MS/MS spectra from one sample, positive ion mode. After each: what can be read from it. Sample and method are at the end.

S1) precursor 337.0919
(117.0339 0.045) "C8H5O+" | (123.0424 0.031) | (135.0443 0.261) "C8H7O2+" | (145.0284 0.164) "C9H5O2+" | (163.0390 1.000) "C9H7O3+" | (164.0430 0.098)
Assignment: Ion C16H17O8+, likely [M+H]+ of C16H16O8; structure open. Class: Cinnamic acids and derivatives. Estimated probability 0.81. RT = 3.3 min.
Structure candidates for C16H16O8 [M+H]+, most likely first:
- Dactylifric acid, O=C(C=Cc1ccc(O)c(O)c1)OC1C=C(C(=O)O)CC(O)C1O (0.14)
- 3-Caffeoylquinic acid lactone, O=C(C=Cc1ccc(O)c(O)c1)OC1CC2(O)CC(OC2=O)C1O (0.09)
- 4-o-caffeoylshikimic acid, O=C(C=Cc1ccc(O)c(O)c1)OC1C(O)C=C(C(=O)O)CC1O (0.07)
- O=C(C=Cc1ccc(O)c(O)c1)OC12CC(O)C(O)C(C1)OC2=O (0.05)
- not listed (0.65)

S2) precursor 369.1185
(117.0340 0.121) "C8H5O+" | (145.0284 0.631) "C9H5O2+" | (146.0322 0.059) | (149.0597 0.107) "C9H9O2+" | (163.0392 0.070) "C9H7O3+" | (177.0549 1.000) "C10H9O3+" | (178.0580 0.098)
Assignment: [M+H]+ of C17H20O9: 3-O-Feruloylquinic acid, COc1cc(C=CC(=O)OC2CC(O)(C(=O)O)CC(O)C2O)ccc1O, or an isomer much like it. Class: Organooxygen compounds. Estimated probability 0.97. RT = 3.4 min.
Structure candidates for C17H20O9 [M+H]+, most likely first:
- 3-O-Feruloylquinic acid, COc1cc(C=CC(=O)OC2CC(O)(C(=O)O)CC(O)C2O)ccc1O (0.35)
- COc1ccc(C=CC(=O)OC2CC(O)(C(=O)O)CC(O)C2O)cc1O (0.08)
- 4-Feruloylquinic acid, COc1cc(C=CC(=O)OC2C(O)CC(O)(C(=O)O)CC2O)ccc1O (0.04)
- not listed (0.53)

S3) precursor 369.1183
(117.0338 0.118) "C8H5O+" | (135.0439 0.203) "C8H7O2+" | (145.0283 0.429) "C9H5O2+" | (146.0327 0.031) | (149.0596 0.051) "C9H9O2+" | (163.0391 1.000) "C9H7O3+" | (164.0421 0.085) | (177.0548 0.447) "C10H9O3+"
(178.0579 0.036)
Assignment: [M+H]+ of C17H20O9: 3-O-Feruloylquinic acid, COc1cc(C=CC(=O)OC2CC(O)(C(=O)O)CC(O)C2O)ccc1O, or an isomer much like it. Class: Organooxygen compounds. Estimated probability 0.96. RT = 3.4 min.
Structure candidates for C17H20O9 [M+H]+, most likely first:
- 3-O-Feruloylquinic acid, COc1cc(C=CC(=O)OC2CC(O)(C(=O)O)CC(O)C2O)ccc1O (0.34)
- COc1ccc(C=CC(=O)OC2CC(O)(C(=O)O)CC(O)C2O)cc1O (0.08)
- 4-Feruloylquinic acid, COc1cc(C=CC(=O)OC2C(O)CC(O)(C(=O)O)CC2O)ccc1O (0.04)
- not listed (0.54)

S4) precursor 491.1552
(86.0982 0.065) | (110.0731 0.091) | (111.0422 0.064) | (120.0788 0.096) | (136.0791 0.058) | (137.0229 1.000) "C7H5O3+" | (137.0615 0.085) | (138.0270 0.107)
(161.0610 0.105) | (163.0384 0.139) "C9H7O3+" | (181.0950 0.065) | (189.0527 0.186) | (205.0502 0.052) "C11H9O4+" | (215.0775 0.049) | (253.0957 0.052) | (257.0824 0.166)
(269.0847 0.056) | (271.0987 0.274) | (272.0988 0.059) | (274.1063 0.068) | (284.1341 0.065) | (286.1091 0.053) | (290.1527 0.051) | (297.0770 0.486) "C17H13O5+"
(297.1218 0.053) | (298.0789 0.096) | (299.0870 0.074) | (300.1263 0.050) | (326.1115 0.052) | (355.1311 0.050) | (488.1382 0.050) | (488.1832 0.100)
(488.2229 0.124) | (489.1680 0.135) | (489.2306 0.107) | (489.2740 0.053)
Assignment: Ion formula C24H27O11+; adduct and structure open. Estimated probability 0.91. RT = 3.4 min

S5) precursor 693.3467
(86.0974 0.040) "C5H12N+" | (110.0714 0.434) "C5H8N3+" | (111.0755 0.032) | (129.0660 0.032) "C5H9N2O2+" | (155.0926 0.509) "C6H11N4O+" | (156.0963 0.051) | (159.0923 0.454) "C10H11N2+" | (160.0964 0.045)
(163.0389 0.186) "C9H7O3+" | (212.1042 0.030) | (240.0982 0.085) "C10H14N3O4+" | (241.1016 0.036) | (279.1222 0.031) "C15H19O5+" | (296.1497 0.095) | (300.1730 0.046) | (306.1325 0.033)
(307.1254 0.031) | (324.1443 0.120) | (325.1823 0.052) "C10H25N6O6+" | (326.1940 0.027) "C13H24N7O3+" | (341.1731 0.136) "C17H21N6O2+" | (342.1709 0.047) | (353.1828 0.222) | (354.1839 0.035)
(511.2645 0.043) "C21H35N8O7+" | (539.2593 0.108) | (540.2654 0.038) | (547.2649 0.042) | (648.3221 0.087) | (649.3285 0.040) | (676.3181 0.132) "C33H42N9O7+ loss of NH3" | (677.3219 0.071)
(690.2446 0.067) | (691.2222 0.044) | (691.3444 0.036) | (693.3466 1.000) "precursor"
Assignment: Ion C33H45N10O7+, likely [M+H]+ of C33H44N10O7; structure open. Class: Polypeptides. Estimated probability 0.95. RT = 3.7 min

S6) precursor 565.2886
(110.0712 1.000) "C5H8N3+" | (111.0750 0.107) | (130.0651 0.095) "C9H8N+" | (132.0792 0.078) | (138.0667 0.050) "C6H8N3O+" | (155.0924 0.859) "C6H11N4O+" | (156.0924 0.079) | (159.0911 0.870) "C10H11N2+"
(160.0943 0.129) | (163.0396 0.100) "C9H7O3+" | (187.0872 0.119) "C11H11N2O+" | (197.1287 0.064) "C10H17N2O2+" | (213.1201 0.054) | (222.1064 0.068) | (224.1269 0.087) | (234.1114 0.052)
(253.1346 0.049) "C16H17N2O+" | (279.1273 0.132) | (289.0923 0.057) | (296.1487 0.144) "C15H22NO5+" | (307.1225 0.070) "C22H15N2+" | (324.1458 0.199) "C17H18N5O2+" | (325.1531 0.058) "C15H17N8O+" | (341.1704 0.120) "C14H23N5O5+•"
(375.2125 0.052) | (391.2066 0.085) | (520.2659 0.441) "C27H34N7O4+ loss of CH3NO" | (521.2708 0.146) | (548.2586 0.264) | (549.2640 0.074) | (550.2678 0.057) | (562.2141 0.122)
(562.2726 0.079) | (563.2088 0.118) | (563.2666 0.151) | (565.2857 0.790) "precursor"
Assignment: Ion C28H37N8O5+, likely [M+H]+ of C28H36N8O5; structure open. Class: Polypeptides. Estimated probability 0.98. RT = 3.8 min.
Structure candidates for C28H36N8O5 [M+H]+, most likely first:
- CC(C)CC(NC(=O)C1CCC(=O)N1)C(=O)NC(Cc1c[nH]c2ccccc12)C(=O)NC(Cc1cnc[nH]1)C(N)=O (in silico) (0.12)
- CCC(C)C(NC(=O)C1CCC(=O)N1)C(=O)NC(Cc1c[nH]c2ccccc12)C(=O)NC(Cc1cnc[nH]1)C(N)=O (in silico) (0.06)
- not listed (0.82)

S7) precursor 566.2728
(110.0716 0.392) "C5H8N3+" | (111.0761 0.031) | (130.0649 0.038) | (132.0805 0.033) | (155.0915 0.040) | (156.0770 1.000) "C6H10N3O2+" | (157.0796 0.070) | (159.0916 0.596) "C10H11N2+"
(160.0954 0.083) | (170.0604 0.035) | (187.0870 0.032) | (197.1279 0.069) "C10H17N2O2+" | (324.1456 0.047) | (325.1294 0.142) "C17H17N4O3+" | (326.1339 0.037) | (342.1559 0.138) "C17H20N5O3+"
(520.2677 0.047) "C27H34N7O4+ loss of CH2O2" | (564.2603 0.045) | (566.2714 0.479) "precursor"
Assignment: Ion C28H36N7O6+, likely [M+H]+ of C28H35N7O6; structure open. Class: Polypeptides. Estimated probability 0.99. RT = 3.9 min.
Structure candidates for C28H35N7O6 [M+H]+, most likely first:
- CCC(C)C(NC(=O)C1CCC(=O)N1)C(=O)NC(Cc1c[nH]c2ccccc12)C(=O)NC(Cc1cnc[nH]1)C(=O)O (in silico) (0.16)
- CC(C)CC(NC(=O)C1CCC(=O)N1)C(=O)NC(Cc1c[nH]c2ccccc12)C(=O)NC(Cc1cnc[nH]1)C(=O)O (in silico) (0.06)
- not listed (0.78)

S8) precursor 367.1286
(89.0391 0.033) "C7H5+" | (117.0340 0.085) "C8H5O+" | (135.0432 0.236) "C8H7O2+" | (144.0811 0.048) "C10H10N+" | (145.0288 0.173) "C9H5O2+" | (146.0585 0.044) | (159.0924 0.040) "C10H11N2+" | (163.0390 1.000) "C9H7O3+"
(164.0400 0.080) | (177.0552 0.041) | (188.0694 0.101)
Assignment: [M+H]+ of C20H18N2O5. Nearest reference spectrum N-Caffeoyltryptophan, O=C(C=Cc1ccc(O)c(O)c1)NC(Cc1c[nH]c2ccccc12)C(=O)O; the fit is partial, so an isomer is as likely. Compound class: Carboxylic acids and derivatives. RT = 4.5 min

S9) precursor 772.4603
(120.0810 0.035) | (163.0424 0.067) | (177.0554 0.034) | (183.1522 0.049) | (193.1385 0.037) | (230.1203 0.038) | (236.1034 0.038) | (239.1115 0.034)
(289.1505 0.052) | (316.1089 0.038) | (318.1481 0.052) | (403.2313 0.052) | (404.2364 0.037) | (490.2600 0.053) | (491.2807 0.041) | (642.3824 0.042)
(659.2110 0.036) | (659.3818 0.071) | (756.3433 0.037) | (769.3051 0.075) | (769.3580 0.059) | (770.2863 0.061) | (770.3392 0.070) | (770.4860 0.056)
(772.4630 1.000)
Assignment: No confident match or formula. RT = 4.5 min

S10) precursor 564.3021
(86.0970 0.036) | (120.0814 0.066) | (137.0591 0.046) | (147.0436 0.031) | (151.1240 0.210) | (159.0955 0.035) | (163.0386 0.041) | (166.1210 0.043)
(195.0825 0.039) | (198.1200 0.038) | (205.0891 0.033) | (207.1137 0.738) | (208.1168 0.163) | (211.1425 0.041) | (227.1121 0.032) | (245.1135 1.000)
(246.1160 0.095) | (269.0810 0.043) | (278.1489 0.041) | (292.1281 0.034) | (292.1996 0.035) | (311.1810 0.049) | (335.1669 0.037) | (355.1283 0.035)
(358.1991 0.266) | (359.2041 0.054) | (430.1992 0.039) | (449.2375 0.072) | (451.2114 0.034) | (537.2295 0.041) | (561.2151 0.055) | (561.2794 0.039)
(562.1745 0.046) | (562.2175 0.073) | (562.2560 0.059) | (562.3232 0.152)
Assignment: No confident match or formula. RT = 4.7 min

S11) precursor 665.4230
(86.0976 0.711) | (87.1006 0.067) | (116.0714 0.166) "C5H10NO2+" | (130.0643 0.039) | (163.0384 0.043) "C9H7O3+" | (166.1223 0.124) "C10H16NO+" | (176.1079 0.042) "C11H14NO+" | (185.1643 0.095) "C10H21N2O+"
(194.1146 0.060) | (197.1308 0.107) | (199.1811 0.120) "C11H23N2O+" | (213.1605 0.108) "C11H21N2O2+" | (215.1392 0.203) "C10H19N2O3+" | (216.1442 0.049) | (227.1713 0.072) | (229.1492 0.041)
(310.2112 0.302) | (312.1198 0.070) "C13H18N3O6+" | (330.1282 0.042) "C25H16N+" | (338.2063 1.000) | (339.2123 0.224) | (397.2086 0.122) "C18H29N4O6+" | (408.2324 0.059) | (423.2950 0.594) "C21H43O8+"
(424.3034 0.115) | (425.2061 0.050) | (451.2913 0.908) "C23H39N4O5+" | (452.2955 0.219) | (453.3014 0.042) | (522.3650 0.053) "C27H48N5O5+" | (550.3657 0.187) | (551.2844 0.060) "C25H39N6O8+"
(551.3646 0.070) | (662.2888 0.075) | (663.2236 0.056) | (663.2651 0.065)
Assignment: Ion C33H57N6O8+, likely [M+H]+ of C33H56N6O8; structure open. Estimated probability 0.96. RT = 4.9 min

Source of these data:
Source given for the study: food metagenome
Acquired on: maXis
Sample metadata: material: coffee; method: C18 reversed-phase UHPLC, maXis Impact, positive mode; extract: ethanol
Dataset: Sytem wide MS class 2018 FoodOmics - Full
